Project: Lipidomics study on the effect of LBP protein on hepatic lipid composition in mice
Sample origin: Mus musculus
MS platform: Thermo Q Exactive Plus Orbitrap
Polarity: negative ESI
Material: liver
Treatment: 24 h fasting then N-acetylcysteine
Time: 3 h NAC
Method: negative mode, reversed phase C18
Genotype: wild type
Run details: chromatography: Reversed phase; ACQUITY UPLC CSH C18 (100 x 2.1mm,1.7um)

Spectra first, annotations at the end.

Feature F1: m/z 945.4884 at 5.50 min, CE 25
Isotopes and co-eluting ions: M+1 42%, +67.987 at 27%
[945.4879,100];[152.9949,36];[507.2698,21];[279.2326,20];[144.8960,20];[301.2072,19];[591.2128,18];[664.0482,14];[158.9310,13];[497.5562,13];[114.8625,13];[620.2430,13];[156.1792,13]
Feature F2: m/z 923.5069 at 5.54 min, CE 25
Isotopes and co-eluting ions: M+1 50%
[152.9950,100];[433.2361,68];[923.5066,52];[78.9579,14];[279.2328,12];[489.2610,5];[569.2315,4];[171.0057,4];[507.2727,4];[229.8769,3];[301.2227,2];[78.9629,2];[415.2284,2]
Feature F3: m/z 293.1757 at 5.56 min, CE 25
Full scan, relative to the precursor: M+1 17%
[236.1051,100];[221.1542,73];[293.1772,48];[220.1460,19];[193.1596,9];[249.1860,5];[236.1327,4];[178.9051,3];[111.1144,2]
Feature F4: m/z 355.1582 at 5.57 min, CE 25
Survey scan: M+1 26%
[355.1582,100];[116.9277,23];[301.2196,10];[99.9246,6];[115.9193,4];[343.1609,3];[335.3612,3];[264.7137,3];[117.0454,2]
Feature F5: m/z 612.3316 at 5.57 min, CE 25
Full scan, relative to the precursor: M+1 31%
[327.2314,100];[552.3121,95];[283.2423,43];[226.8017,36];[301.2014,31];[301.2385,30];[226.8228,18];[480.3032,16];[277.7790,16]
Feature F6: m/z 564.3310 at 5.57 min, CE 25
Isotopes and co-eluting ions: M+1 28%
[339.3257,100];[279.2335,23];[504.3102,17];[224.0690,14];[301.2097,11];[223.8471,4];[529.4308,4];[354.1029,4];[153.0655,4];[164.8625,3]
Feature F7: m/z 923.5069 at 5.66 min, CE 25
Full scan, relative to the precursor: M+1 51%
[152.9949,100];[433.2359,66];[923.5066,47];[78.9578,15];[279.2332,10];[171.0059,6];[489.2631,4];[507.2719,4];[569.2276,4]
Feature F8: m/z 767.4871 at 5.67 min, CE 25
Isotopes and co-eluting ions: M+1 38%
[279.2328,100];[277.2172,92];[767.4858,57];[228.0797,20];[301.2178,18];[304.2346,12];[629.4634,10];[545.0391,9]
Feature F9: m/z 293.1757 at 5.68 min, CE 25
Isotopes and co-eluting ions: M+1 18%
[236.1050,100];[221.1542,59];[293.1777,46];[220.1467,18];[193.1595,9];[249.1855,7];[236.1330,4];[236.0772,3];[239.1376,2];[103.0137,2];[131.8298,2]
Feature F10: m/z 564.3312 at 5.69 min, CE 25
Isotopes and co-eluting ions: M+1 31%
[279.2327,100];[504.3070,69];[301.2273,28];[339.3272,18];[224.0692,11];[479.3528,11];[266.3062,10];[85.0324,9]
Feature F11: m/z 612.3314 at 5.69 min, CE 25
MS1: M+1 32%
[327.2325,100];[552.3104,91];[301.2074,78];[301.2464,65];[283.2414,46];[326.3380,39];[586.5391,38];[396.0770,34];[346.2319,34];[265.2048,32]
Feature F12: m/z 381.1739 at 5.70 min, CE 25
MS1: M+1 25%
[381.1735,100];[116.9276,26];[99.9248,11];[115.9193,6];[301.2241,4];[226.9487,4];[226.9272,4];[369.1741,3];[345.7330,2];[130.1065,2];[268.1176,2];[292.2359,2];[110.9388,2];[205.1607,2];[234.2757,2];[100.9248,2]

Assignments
F1 (945.4884): DLCL 36:4, CCCCCC=CC=CCCCCCCCCC(=O)OCC(O)COP(=O)(O)OCC(O)COP(=O)(O)OCC(O)COC(=O)CCCCCCCCC=CC=CCCCCC or a close isomer (C45H82O15P2, [M+Na-2H]-). Class: Glycerophospholipids. Another ion of the same compound would help confirm this.
Peak assignments: 279.2326 C18H31O2- | 591.2128 C26H41O11P2- | 945.4879 C45H80NaO15P2- (precursor)
F2 (923.5069): Lipid *OCC(O)COP(=O)(O)OCC(O)COP(=O)(O)OCC(O)CO* with * = 2 chains, 36:4 in total (C45H82O15P2, [M-H]-), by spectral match.
Peak assignments: 152.9950 C3H6O5P- | 171.0057 C3H8O6P- | 279.2328 C18H31O2- | 433.2361 C21H38O7P- | 489.2610 C24H42O8P- | 507.2727 C24H44O9P- | 923.5066 C45H81O15P2- (precursor)
F3 (293.1757): The ion is C17H25O4-.
Peak assignments: 193.1596 C13H21O- | 220.1460 C14H20O2-• | 221.1542 C14H21O2- loss of C3H4O2 | 236.1051 C13H16O4-• | 249.1860 C16H25O2- loss of CO2 | 293.1772 C17H25O4- (precursor)
F4 (355.1582): No confident match or formula.
F5 (612.3316): Level 3: LPC 22:6 | C30H50NO7P | [M+HCOO]-. The chain is known only by its carbons and double bonds.
Peak assignments: 283.2423 C21H31- | 301.2014 C16H29O5- | 301.2385 C17H33O4-
F6 (564.3310): Lipid: LPC 18:2 (C26H50NO7P, [M+HCOO]-). The chain is known only by its carbons and double bonds.
Peak assignments: 224.0690 C7H15NO5P- | 279.2335 C18H31O2- | 504.3102 C25H47NO7P- loss of C2H4O2
F7 (923.5069): *OCC(O)COP(=O)(O)OCC(O)COP(=O)(O)OCC(O)CO* with * = 2 chains, 36:4 in total, C45H82O15P2, [M-H]- (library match).
Peak assignments: 152.9949 C3H6O5P- | 171.0059 C3H8O6P- | 279.2332 C18H31O2- | 433.2359 C21H38O7P- | 507.2719 C24H44O9P- | 923.5066 C45H81O15P2- (precursor)
F8 (767.4871): C42H72O10P-; most likely C42H73O10P as [M-H]-. No structure assigned. Class: Glycerophospholipids.
Peak assignments: 228.0797 C14H12O3-• | 277.2172 C18H29O2- | 279.2328 C18H31O2- | 301.2178 C20H29O2- | 767.4858 C42H72O10P- (precursor)
F9 (293.1757): The ion is C17H25O4-.
Peak assignments: 193.1595 C13H21O- | 220.1467 C14H20O2-• | 221.1542 C14H21O2- loss of C3H4O2 | 236.1050 C13H16O4-• | 249.1855 C16H25O2- loss of CO2 | 293.1777 C17H25O4- (precursor)
F10 (564.3312): [M+HCOO]- of LPC 18:2, C26H50NO7P (rule-based lipid annotation).
Peak assignments: 224.0692 C7H15NO5P- | 279.2327 C18H31O2-
F11 (612.3314): lysophosphatidylcholine; LPC 22:6; C30H50NO7P; [M+HCOO]-.
Peak assignments: 265.2048 C16H27NO2-• | 327.2325 C22H31O2- | 552.3104 C29H47NO7P- loss of C2H4O2
F12 (381.1739): Not annotated.
